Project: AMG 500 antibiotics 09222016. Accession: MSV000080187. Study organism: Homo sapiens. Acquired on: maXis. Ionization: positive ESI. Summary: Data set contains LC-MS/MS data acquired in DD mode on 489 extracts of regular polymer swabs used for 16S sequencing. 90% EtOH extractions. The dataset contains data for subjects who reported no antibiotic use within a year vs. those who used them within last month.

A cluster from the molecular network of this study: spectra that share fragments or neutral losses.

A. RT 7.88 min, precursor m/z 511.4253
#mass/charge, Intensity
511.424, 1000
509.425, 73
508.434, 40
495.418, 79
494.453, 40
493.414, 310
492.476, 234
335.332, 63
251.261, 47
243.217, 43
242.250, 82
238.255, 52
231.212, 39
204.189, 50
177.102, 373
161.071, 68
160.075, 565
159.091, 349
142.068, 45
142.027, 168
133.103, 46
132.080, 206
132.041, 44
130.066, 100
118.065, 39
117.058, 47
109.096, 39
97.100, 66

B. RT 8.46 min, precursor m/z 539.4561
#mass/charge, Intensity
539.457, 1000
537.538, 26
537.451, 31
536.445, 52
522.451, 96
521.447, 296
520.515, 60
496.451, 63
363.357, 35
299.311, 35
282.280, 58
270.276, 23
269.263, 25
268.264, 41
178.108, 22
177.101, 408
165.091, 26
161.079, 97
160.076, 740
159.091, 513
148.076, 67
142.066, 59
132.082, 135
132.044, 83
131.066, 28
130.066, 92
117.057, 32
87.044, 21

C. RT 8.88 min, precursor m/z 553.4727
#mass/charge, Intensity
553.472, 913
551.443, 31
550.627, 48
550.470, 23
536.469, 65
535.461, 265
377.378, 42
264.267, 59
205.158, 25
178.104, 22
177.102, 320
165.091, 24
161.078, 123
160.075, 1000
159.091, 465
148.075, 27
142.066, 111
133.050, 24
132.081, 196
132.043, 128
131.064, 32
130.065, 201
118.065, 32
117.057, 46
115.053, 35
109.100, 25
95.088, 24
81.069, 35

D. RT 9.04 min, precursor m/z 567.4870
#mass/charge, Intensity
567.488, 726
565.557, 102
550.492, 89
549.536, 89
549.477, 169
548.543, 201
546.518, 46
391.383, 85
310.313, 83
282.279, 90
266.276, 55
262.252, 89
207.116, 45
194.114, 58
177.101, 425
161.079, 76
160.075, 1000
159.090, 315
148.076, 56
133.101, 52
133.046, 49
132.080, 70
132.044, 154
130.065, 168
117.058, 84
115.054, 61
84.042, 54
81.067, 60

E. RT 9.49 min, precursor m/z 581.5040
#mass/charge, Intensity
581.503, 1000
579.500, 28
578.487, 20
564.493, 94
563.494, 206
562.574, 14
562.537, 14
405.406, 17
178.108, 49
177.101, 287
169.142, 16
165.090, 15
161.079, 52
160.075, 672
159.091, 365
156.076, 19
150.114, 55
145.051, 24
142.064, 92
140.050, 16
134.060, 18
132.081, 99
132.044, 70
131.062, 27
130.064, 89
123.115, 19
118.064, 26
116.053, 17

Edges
E vs C: delta m/z 28.031, +C2H4
C vs B: delta m/z 14.017, +CH2
D vs C: delta m/z 14.014, +CH2
B vs A: delta m/z 28.031, +C2H4

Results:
C: Main product ions: 160.075 C10H10NO+, 159.091 C10H11N2+. [M+H]+ of FA 26:1 amide of serotonin, C36H60N2O2; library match, given at the level the spectrum supports.
E: Assigned ions: 177.101 C10H13N2O+, 160.075 C10H10NO+, 159.091 C10H11N2+. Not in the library, but it fragments like FA 26:1 amide of serotonin offset by +28.0313 = +C2H4. 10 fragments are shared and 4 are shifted. That gives C38H64N2O2 ([M+H]+). Probably C2H4 more (chain two carbons longer, or two methyls); the site is not known. The formula is firmer than the structure.
B: Ion C35H59N2O2+, likely [M+H]+ of C35H58N2O2; structure open.
D: The ion is C37H63N2O2+. Class: Indoles and derivatives.
A: Ion C33H55N2O2+, likely [M+H]+ of C33H54N2O2; structure open. Class: Indoles and derivatives.
